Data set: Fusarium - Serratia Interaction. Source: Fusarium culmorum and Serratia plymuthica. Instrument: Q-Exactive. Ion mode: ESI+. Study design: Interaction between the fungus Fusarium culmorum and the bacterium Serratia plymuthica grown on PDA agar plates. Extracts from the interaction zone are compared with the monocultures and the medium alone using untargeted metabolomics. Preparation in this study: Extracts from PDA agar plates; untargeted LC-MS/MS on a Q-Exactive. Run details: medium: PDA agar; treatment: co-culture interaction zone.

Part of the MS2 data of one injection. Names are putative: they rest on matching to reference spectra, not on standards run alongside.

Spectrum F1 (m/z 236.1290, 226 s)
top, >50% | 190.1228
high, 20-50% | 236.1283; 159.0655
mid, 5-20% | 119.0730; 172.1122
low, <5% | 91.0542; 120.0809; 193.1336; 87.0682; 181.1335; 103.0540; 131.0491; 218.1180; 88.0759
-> Ion C13H18NO3+, likely [M+H]+ of C13H17NO3; structure open.
Candidates for C13H17NO3 [M+H]+, with the chance of each: CCc1ccccc1OC(=O)C1CC(O)CN1, p=0.11; other, p=0.89
Annotated peaks: m/z 91.0542 C7H7+; m/z 119.0730 C8H9N+•; m/z 172.1122 C12H14N+ loss of CH2O2 + H2O; m/z 190.1228 C12H16NO+ loss of CH2O2; m/z 236.1283 C13H18NO3+ precursor

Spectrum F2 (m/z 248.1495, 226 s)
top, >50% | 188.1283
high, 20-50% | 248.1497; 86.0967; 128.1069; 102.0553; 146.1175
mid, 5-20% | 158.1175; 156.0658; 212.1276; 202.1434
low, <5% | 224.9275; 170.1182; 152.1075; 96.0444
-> Ion C11H22NO5+, likely [M+H]+ of C11H21NO5; structure open. Likely class: Carboxylic acids and derivatives.
Annotated peaks: m/z 86.0967 C5H12N+; m/z 102.0553 C4H8NO2+; m/z 128.1069 C7H14NO+; m/z 146.1175 C7H16NO2+; m/z 158.1175 C8H16NO2+ loss of C3H6O3; m/z 188.1283 C9H18NO3+ loss of C2H4O2; m/z 202.1434 C10H20NO3+ loss of CH2O2; m/z 212.1276 C11H18NO3+ loss of 2 H2O; m/z 248.1497 C11H22NO5+ precursor

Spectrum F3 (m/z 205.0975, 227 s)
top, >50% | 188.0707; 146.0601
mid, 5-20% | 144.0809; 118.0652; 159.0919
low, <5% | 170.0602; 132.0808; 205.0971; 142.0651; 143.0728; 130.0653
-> Level 2: Tryptophan | C11H12N2O2 | [M+H]+ | NC(Cc1c[nH]c2ccccc12)C(=O)O Ambiguous: O=C(O)CNCc1c[nH]c2ccccc12 fits too. Class: Indoles and derivatives.
Annotated peaks: m/z 118.0652 C8H8N+ loss of C3H5NO2; m/z 130.0653 C9H8N+ loss of C2H5NO2; m/z 132.0808 C9H10N+ loss of C2H3NO2; m/z 142.0651 C10H8N+ loss of CH5NO2; m/z 144.0809 C10H10N+ loss of CH3NO2; m/z 146.0601 C9H8NO+ loss of C2H5NO; m/z 159.0919 C10H11N2+ loss of CH2O2; m/z 170.0602 C11H8NO+ loss of H2O + NH3; m/z 188.0707 C11H10NO2+ loss of NH3; m/z 205.0971 C11H13N2O2+ precursor

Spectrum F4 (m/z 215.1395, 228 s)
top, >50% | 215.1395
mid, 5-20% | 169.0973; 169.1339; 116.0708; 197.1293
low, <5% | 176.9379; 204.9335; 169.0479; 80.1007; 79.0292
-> The ion is C10H19N2O3+. Likely class: Carboxylic acids and derivatives.
Annotated peaks: m/z 79.0292 C4H3N2+; m/z 116.0708 C5H10NO2+ loss of C5H9NO; m/z 169.0973 C8H13N2O2+ loss of C2H6O; m/z 169.1339 C9H17N2O+ loss of CH2O2; m/z 197.1293 C10H17N2O2+ loss of H2O; m/z 215.1395 C10H19N2O3+ precursor

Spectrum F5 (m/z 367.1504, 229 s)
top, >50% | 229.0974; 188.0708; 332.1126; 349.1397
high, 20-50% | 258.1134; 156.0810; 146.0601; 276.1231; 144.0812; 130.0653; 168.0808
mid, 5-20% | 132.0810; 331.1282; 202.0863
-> Level 3: C17H22N2O7 | [M+H]+ | 1-beta-D-Glucopyranosyl-L-tryptophan or isomer | NC(Cc1cn(C2OC(CO)C(O)C(O)C2O)c2ccccc12)C(=O)O.
Annotated peaks: m/z 130.0653 C9H8N+; m/z 132.0810 C9H10N+; m/z 144.0812 C10H10N+; m/z 146.0601 C9H8NO+; m/z 156.0810 C11H10N+; m/z 168.0808 C12H10N+; m/z 188.0708 C11H10NO2+; m/z 202.0863 C12H12NO2+; m/z 229.0974 C13H13N2O2+; m/z 258.1134 C15H16NO3+; m/z 276.1231 C15H18NO4+ loss of C2H5NO3; m/z 332.1126 C17H18NO6+ loss of H2O + NH3

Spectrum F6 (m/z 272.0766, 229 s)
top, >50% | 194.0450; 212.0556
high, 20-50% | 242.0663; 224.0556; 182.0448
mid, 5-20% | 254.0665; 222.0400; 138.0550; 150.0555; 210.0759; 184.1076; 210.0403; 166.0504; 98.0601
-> Ion C11H14NO7+, likely [M+H]+ of C11H13NO7; structure open.
Annotated peaks: m/z 98.0601 C5H8NO+; m/z 138.0550 C7H8NO2+; m/z 150.0555 C8H8NO2+; m/z 166.0504 C8H8NO3+; m/z 182.0448 C8H8NO4+ loss of C3H6O3; m/z 194.0450 C9H8NO4+ loss of C2H6O3; m/z 210.0403 C9H8NO5+ loss of C2H6O2; m/z 210.0759 C10H12NO4+ loss of CH2O3; m/z 212.0556 C9H10NO5+ loss of C2H4O2; m/z 222.0400 C10H8NO5+ loss of CH6O2; m/z 224.0556 C10H10NO5+ loss of CH4O2; m/z 242.0663 C10H12NO6+ loss of CH2O; m/z 254.0665 C11H12NO6+ loss of H2O

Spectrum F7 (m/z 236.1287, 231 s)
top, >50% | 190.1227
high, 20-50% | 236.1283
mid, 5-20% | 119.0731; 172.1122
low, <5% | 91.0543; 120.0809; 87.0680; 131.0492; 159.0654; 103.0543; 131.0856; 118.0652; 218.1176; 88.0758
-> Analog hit: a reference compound | CC(O)CNC(Cc1ccccc1)C(=O)O | [M+H]+ | delta +12.0000 | +C. That gives C13H17NO3 ([M+H]+). The link is tentative.
Annotated peaks: m/z 91.0543 C7H7+; m/z 103.0543 C8H7+; m/z 118.0652 C8H8N+; m/z 120.0809 C8H10N+; m/z 131.0492 C9H7O+; m/z 172.1122 C12H14N+ loss of CH2O2 + H2O; m/z 190.1227 C12H16NO+ loss of CH2O2; m/z 218.1176 C13H16NO2+ loss of H2O; m/z 236.1283 C13H18NO3+ precursor

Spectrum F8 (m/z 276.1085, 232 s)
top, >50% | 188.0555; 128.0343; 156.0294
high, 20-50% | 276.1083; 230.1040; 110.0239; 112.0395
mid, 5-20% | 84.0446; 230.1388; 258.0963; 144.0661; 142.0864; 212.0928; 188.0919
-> The ion is C11H18NO7+. Likely class: Carboxylic acids and derivatives.
Annotated peaks: m/z 84.0446 C4H6NO+; m/z 110.0239 C5H4NO2+; m/z 112.0395 C5H6NO2+; m/z 128.0343 C5H6NO3+; m/z 142.0864 C7H12NO2+; m/z 144.0661 C6H10NO3+; m/z 156.0294 C6H6NO4+; m/z 188.0555 C7H10NO5+ loss of C4H8O2; m/z 188.0919 C8H14NO4+ loss of C3H4O3; m/z 212.0928 C10H14NO4+ loss of CH2O2 + H2O; m/z 258.0963 C11H16NO6+ loss of H2O; m/z 276.1083 C11H18NO7+ precursor

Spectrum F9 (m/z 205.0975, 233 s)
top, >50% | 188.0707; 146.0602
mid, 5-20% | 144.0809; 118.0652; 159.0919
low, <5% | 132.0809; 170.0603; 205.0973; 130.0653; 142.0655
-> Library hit: Tryptophan; C11H12N2O2; [M+H]+; NC(Cc1c[nH]c2ccccc12)C(=O)O. The spectrum does not separate it from O=C(O)CNCc1c[nH]c2ccccc12.
Annotated peaks: m/z 118.0652 C8H8N+ loss of C3H5NO2; m/z 130.0653 C9H8N+ loss of C2H5NO2; m/z 132.0809 C9H10N+ loss of C2H3NO2; m/z 142.0655 C10H8N+ loss of CH5NO2; m/z 144.0809 C10H10N+ loss of CH3NO2; m/z 146.0602 C9H8NO+ loss of C2H5NO; m/z 159.0919 C10H11N2+ loss of CH2O2; m/z 170.0603 C11H8NO+ loss of H2O + NH3; m/z 188.0707 C11H10NO2+ loss of NH3; m/z 205.0973 C11H13N2O2+ precursor

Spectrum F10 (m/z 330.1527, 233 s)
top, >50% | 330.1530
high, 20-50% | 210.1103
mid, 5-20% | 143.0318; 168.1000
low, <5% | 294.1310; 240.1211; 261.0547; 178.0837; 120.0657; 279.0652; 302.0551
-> Ion C13H25NNaO7+, likely [M+Na]+ of C13H25NO7; structure open.
Annotated peaks: m/z 120.0657 C4H10NO3+; m/z 143.0318 C4H8NaO4+; m/z 168.1000 C7H15NNaO2+; m/z 178.0837 C8H13NNaO2+; m/z 210.1103 C9H17NNaO3+; m/z 240.1211 C10H19NNaO4+ loss of C3H6O3; m/z 330.1530 C13H25NNaO7+ precursor

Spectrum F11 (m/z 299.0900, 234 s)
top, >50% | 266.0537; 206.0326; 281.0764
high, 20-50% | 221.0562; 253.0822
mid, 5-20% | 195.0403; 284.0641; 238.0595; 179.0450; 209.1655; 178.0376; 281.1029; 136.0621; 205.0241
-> No annotation.

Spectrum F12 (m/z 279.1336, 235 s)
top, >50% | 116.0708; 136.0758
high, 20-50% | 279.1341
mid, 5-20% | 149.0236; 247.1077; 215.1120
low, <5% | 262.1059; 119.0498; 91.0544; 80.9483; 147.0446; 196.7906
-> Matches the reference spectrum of tyrosyl-proline. Formula C14H18N2O4, ion [M+H]+, structure NC(Cc1ccc(O)cc1)C(=O)N1CCCC1C(=O)O.
Annotated peaks: m/z 91.0544 C7H7+ benzyl/tropylium; m/z 116.0708 C5H10NO2+ (*N1CCCC1C(=O)O); m/z 119.0498 C8H7O+; m/z 136.0758 C8H10NO+ tyrosine immonium; m/z 147.0446 C9H7O2+; m/z 149.0236 C8H5O3+; m/z 279.1341 C14H19N2O4+ precursor

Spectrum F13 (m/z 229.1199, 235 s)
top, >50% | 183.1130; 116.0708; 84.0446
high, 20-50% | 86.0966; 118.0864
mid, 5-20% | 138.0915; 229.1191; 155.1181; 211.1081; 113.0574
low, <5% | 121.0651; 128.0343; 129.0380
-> Formula C10H16N2O4, ion [M+H]+. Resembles Pyroglutamylvaline (CC(C)C(NC(=O)C1CCC(=O)N1)C(=O)O) but not peak for peak; possibly an isomer.
Annotated peaks: m/z 84.0446 C4H6NO+; m/z 86.0966 C5H12N+; m/z 116.0708 C5H10NO2+; m/z 118.0864 C5H12NO2+; m/z 138.0915 C8H12NO+ loss of C2H5NO3; m/z 155.1181 C8H15N2O+ loss of C2H2O3; m/z 183.1130 C9H15N2O2+ loss of CH2O2; m/z 211.1081 C10H15N2O3+ loss of H2O; m/z 229.1191 C10H17N2O4+ precursor

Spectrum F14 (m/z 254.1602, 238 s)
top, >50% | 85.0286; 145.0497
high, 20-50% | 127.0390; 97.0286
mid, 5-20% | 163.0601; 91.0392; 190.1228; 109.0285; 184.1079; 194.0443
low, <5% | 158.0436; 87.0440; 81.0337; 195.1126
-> Ion C10H24NO6+, likely [M+NH4]+ of C10H20O6; structure open.
Candidates for C10H20O6 [M+NH4]+, with the chance of each: Butyl-a-glucopyranoside, CCCCOC1OC(CO)C(O)C(O)C1O, p=0.15; 2-butan-2-yloxy-6-(hydroxymethyl)oxane-3,4,5-triol, CCC(C)OC1OC(CO)C(O)C(O)C1O, p=0.09; 2-(hydroxymethyl)-6-(2-methylpropoxy)oxane-3,4,5-triol, CC(C)COC1OC(CO)C(O)C(O)C1O, p=0.07; n-butyl-beta-d-fructopyranoside, CCCCOC1(CO)OCC(O)C(O)C1O, p=0.03; other, p=0.66
Annotated peaks: m/z 85.0286 C4H5O2+; m/z 91.0392 C3H7O3+; m/z 97.0286 C5H5O2+; m/z 109.0285 C6H5O2+; m/z 127.0390 C6H7O3+

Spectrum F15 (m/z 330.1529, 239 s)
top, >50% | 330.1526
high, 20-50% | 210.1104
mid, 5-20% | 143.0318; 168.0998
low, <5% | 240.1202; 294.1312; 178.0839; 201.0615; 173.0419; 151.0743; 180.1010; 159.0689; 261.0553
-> Ion C13H25NNaO7+, likely [M+Na]+ of C13H25NO7; structure open.
Annotated peaks: m/z 143.0318 C4H8NaO4+; m/z 168.0998 C7H15NNaO2+; m/z 178.0839 C8H13NNaO2+; m/z 210.1104 C9H17NNaO3+; m/z 240.1202 C10H19NNaO4+ loss of C3H6O3; m/z 330.1526 C13H25NNaO7+ precursor

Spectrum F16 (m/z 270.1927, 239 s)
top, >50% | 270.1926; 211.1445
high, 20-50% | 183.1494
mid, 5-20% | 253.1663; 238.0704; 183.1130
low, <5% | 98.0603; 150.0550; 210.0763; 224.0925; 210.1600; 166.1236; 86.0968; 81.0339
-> Ion C12H24N5O2+, likely [M+H]+ of C12H23N5O2; structure open. Likely class: Carboxylic acids and derivatives.
Candidates for C12H23N5O2 [M+H]+, with the chance of each: cyclo(L-Leu-Arg), CC(C)CC1NC(=O)C(CCCNC(=N)N)NC1=O, p=0.42; CCC(C)C1NC(=O)C(CCCNC(=N)N)NC1=O (in silico), p=0.08; other, p=0.50
Annotated peaks: m/z 98.0603 C5H8NO+; m/z 183.1130 C9H15N2O2+ loss of C3H9N3; m/z 183.1494 C10H19N2O+ loss of C2H5N3O; m/z 211.1445 C11H19N2O2+ loss of CH5N3; m/z 253.1663 C12H21N4O2+ loss of NH3; m/z 270.1926 C12H24N5O2+ precursor

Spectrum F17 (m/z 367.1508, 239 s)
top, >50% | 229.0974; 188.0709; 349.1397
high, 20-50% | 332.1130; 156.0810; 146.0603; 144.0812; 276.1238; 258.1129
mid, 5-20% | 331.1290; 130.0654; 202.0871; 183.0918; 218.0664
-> C17H22N2O7, [M+H]+: 1-beta-D-Glucopyranosyl-L-tryptophan or an isomer (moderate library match). NC(Cc1cn(C2OC(CO)C(O)C(O)C2O)c2ccccc12)C(=O)O.
Annotated peaks: m/z 130.0654 C9H8N+; m/z 144.0812 C10H10N+; m/z 146.0603 C9H8NO+; m/z 156.0810 C11H10N+; m/z 183.0918 C12H11N2+; m/z 188.0709 C11H10NO2+; m/z 202.0871 C12H12NO2+; m/z 218.0664 C8H12NO6+; m/z 229.0974 C13H13N2O2+; m/z 258.1129 C15H16NO3+; m/z 276.1238 C15H18NO4+ loss of C2H5NO3; m/z 332.1130 C17H18NO6+ loss of H2O + NH3

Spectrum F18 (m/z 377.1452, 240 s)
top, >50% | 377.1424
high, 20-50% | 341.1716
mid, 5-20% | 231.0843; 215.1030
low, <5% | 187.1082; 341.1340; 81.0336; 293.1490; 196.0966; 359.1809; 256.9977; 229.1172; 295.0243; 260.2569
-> No annotation.

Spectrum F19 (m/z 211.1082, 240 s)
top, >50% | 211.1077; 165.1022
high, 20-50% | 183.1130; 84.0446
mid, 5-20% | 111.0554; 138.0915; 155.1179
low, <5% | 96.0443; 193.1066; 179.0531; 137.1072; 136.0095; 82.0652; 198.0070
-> The ion is C10H15N2O3+.
Annotated peaks: m/z 84.0446 C4H6NO+; m/z 111.0554 C5H7N2O+; m/z 138.0915 C8H12NO+ loss of C2H3NO2; m/z 155.1179 C8H15N2O+ loss of C2O2; m/z 165.1022 C9H13N2O+ loss of CH2O2; m/z 183.1130 C9H15N2O2+ loss of CO; m/z 211.1077 C10H15N2O3+ precursor

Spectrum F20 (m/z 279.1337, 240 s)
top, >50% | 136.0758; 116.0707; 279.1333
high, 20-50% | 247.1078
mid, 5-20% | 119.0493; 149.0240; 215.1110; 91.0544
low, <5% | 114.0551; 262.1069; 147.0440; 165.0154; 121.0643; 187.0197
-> Level 2: tyrosyl-proline | C14H18N2O4 | [M+H]+ | NC(Cc1ccc(O)cc1)C(=O)N1CCCC1C(=O)O. Compound class: Organic acids and derivatives > Carboxylic acids and derivatives.
Annotated peaks: m/z 91.0544 C7H7+ benzyl/tropylium; m/z 114.0551 C5H8NO2+ (*N1CCCC1C(=O)O); m/z 116.0707 C5H10NO2+ (*N1CCCC1C(=O)O); m/z 119.0493 C8H7O+; m/z 121.0643 C8H9O+; m/z 136.0758 C8H10NO+ tyrosine immonium; m/z 147.0440 C9H7O2+; m/z 262.1069 C14H16NO4+ loss of NH3; m/z 279.1333 C14H19N2O4+ precursor

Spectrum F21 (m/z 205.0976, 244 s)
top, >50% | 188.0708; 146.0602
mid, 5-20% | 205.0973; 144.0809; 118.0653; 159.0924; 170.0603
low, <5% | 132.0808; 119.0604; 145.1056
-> [M+H]+, C11H12N2O2, NC(Cc1c[nH]c2ccccc12)C(=O)O, Tryptophan [level 2] The isomer O=C(O)CNCc1c[nH]c2ccccc12 fits about as well. Class: Organoheterocyclic compounds / Indoles and derivatives.
Annotated peaks: m/z 118.0653 C8H8N+ loss of C3H5NO2; m/z 132.0808 C9H10N+ loss of C2H3NO2; m/z 144.0809 C10H10N+ loss of CH3NO2; m/z 146.0602 C9H8NO+ loss of C2H5NO; m/z 159.0924 C10H11N2+ loss of CH2O2; m/z 170.0603 C11H8NO+ loss of H2O + NH3; m/z 188.0708 C11H10NO2+ loss of NH3; m/z 205.0973 C11H13N2O2+ precursor

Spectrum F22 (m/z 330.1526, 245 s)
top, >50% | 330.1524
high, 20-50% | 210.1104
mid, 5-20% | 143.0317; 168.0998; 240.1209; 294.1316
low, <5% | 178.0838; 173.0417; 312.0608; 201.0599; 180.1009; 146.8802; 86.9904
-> Ion C13H25NNaO7+, likely [M+Na]+ of C13H25NO7; structure open.
Annotated peaks: m/z 143.0317 C4H8NaO4+; m/z 168.0998 C7H15NNaO2+; m/z 210.1104 C9H17NNaO3+; m/z 240.1209 C10H19NNaO4+ loss of C3H6O3; m/z 330.1524 C13H25NNaO7+ precursor

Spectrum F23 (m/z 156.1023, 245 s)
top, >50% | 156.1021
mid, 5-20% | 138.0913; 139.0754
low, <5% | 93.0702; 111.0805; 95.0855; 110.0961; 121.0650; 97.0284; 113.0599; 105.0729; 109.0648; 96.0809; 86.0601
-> The ion is C8H14NO2+.
Annotated peaks: m/z 93.0702 C7H9+ loss of CH5NO2; m/z 95.0855 C7H11+ loss of CH3NO2; m/z 96.0809 C6H10N+ loss of C2H4O2; m/z 97.0284 C5H5O2+ loss of C3H9N; m/z 109.0648 C7H9O+ loss of CH5NO; m/z 110.0961 C7H12N+ loss of CH2O2; m/z 111.0805 C7H11O+ loss of CH3NO; m/z 113.0599 C6H9O2+ loss of C2H5N; m/z 121.0650 C8H9O+ loss of H2O + NH3; m/z 138.0913 C8H12NO+ loss of H2O; m/z 139.0754 C8H11O2+ loss of NH3; m/z 156.1021 C8H14NO2+ precursor

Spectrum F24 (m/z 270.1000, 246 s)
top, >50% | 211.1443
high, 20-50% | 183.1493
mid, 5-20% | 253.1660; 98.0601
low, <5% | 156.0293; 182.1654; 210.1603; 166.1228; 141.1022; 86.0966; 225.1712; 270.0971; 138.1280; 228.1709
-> Not annotated.

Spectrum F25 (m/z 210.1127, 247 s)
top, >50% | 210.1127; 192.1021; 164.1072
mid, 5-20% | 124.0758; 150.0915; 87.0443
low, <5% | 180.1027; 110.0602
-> The ion is C11H16NO3+.
Annotated peaks: m/z 87.0443 C4H7O2+; m/z 124.0758 C7H10NO+ loss of C4H6O2; m/z 150.0915 C9H12NO+ loss of C2H4O2; m/z 164.1072 C10H14NO+ loss of CH2O2; m/z 192.1021 C11H14NO2+ loss of H2O; m/z 210.1127 C11H16NO3+ precursor

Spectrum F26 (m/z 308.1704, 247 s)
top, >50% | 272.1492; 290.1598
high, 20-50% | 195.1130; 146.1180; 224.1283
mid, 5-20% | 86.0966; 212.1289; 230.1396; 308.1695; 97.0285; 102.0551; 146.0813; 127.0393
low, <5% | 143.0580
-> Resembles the [M+H]+ spectrum of a known compound (CC(C)CC(NC(C=O)C(O)C(O)C(O)CO)C(=O)O, m/z 294.1547); the precursor differs by +CH2. So [M+H]+ of C13H25NO7. The link is tentative.
Annotated peaks: m/z 86.0966 C5H12N+; m/z 97.0285 C5H5O2+; m/z 127.0393 C6H7O3+; m/z 146.1180 C7H16NO2+; m/z 212.1289 C11H18NO3+ loss of C2H8O4; m/z 224.1283 C12H18NO3+ loss of CH8O4; m/z 230.1396 C11H20NO4+ loss of C2H6O3; m/z 272.1492 C13H22NO5+ loss of 2 H2O; m/z 290.1598 C13H24NO6+ loss of H2O; m/z 308.1695 C13H26NO7+ precursor

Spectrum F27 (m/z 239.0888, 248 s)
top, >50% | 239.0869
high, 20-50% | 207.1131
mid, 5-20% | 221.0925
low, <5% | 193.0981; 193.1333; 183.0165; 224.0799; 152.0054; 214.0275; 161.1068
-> No confident match or formula.

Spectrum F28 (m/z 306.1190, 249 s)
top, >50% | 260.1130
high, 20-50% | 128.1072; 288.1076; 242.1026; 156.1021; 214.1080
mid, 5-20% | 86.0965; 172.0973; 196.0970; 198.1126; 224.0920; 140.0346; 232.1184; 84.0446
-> The ion is C12H20NO8+. Likely class: Carboxylic acids and derivatives.
Annotated peaks: m/z 84.0446 C4H6NO+; m/z 86.0965 C5H12N+; m/z 128.1072 C7H14NO+; m/z 140.0346 C6H6NO3+; m/z 156.1021 C8H14NO2+; m/z 172.0973 C8H14NO3+; m/z 196.0970 C10H14NO3+; m/z 198.1126 C10H16NO3+; m/z 214.1080 C10H16NO4+ loss of C2H4O4; m/z 224.0920 C11H14NO4+ loss of CH6O4; m/z 232.1184 C10H18NO5+ loss of C2H2O3; m/z 242.1026 C11H16NO5+ loss of CH2O2 + H2O; m/z 260.1130 C11H18NO6+ loss of CH2O2; m/z 288.1076 C12H18NO7+ loss of H2O

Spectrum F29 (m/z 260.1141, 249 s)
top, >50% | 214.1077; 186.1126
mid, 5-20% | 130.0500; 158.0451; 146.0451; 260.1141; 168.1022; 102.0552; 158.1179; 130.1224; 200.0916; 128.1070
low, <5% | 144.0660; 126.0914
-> The ion is C11H18NO6+. Likely class: Carboxylic acids and derivatives.
Annotated peaks: m/z 102.0552 C4H8NO2+; m/z 126.0914 C7H12NO+; m/z 128.1070 C7H14NO+; m/z 130.0500 C5H8NO3+; m/z 130.1224 C7H16NO+; m/z 144.0660 C6H10NO3+; m/z 146.0451 C5H8NO4+; m/z 158.0451 C6H8NO4+; m/z 158.1179 C8H16NO2+; m/z 168.1022 C9H14NO2+ loss of C2H4O4; m/z 186.1126 C9H16NO3+ loss of C2H2O3; m/z 200.0916 C9H14NO4+ loss of C2H4O2; m/z 214.1077 C10H16NO4+ loss of CH2O2; m/z 260.1141 C11H18NO6+ precursor

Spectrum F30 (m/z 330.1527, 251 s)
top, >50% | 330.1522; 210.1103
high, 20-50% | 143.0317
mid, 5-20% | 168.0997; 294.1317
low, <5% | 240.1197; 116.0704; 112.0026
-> Ion C13H25NNaO7+, likely [M+Na]+ of C13H25NO7; structure open.
Annotated peaks: m/z 112.0026 C4H2NO3+; m/z 116.0704 C5H10NO2+; m/z 143.0317 C4H8NaO4+; m/z 168.0997 C7H15NNaO2+; m/z 210.1103 C9H17NNaO3+; m/z 240.1197 C10H19NNaO4+ loss of C3H6O3; m/z 330.1522 C13H25NNaO7+ precursor
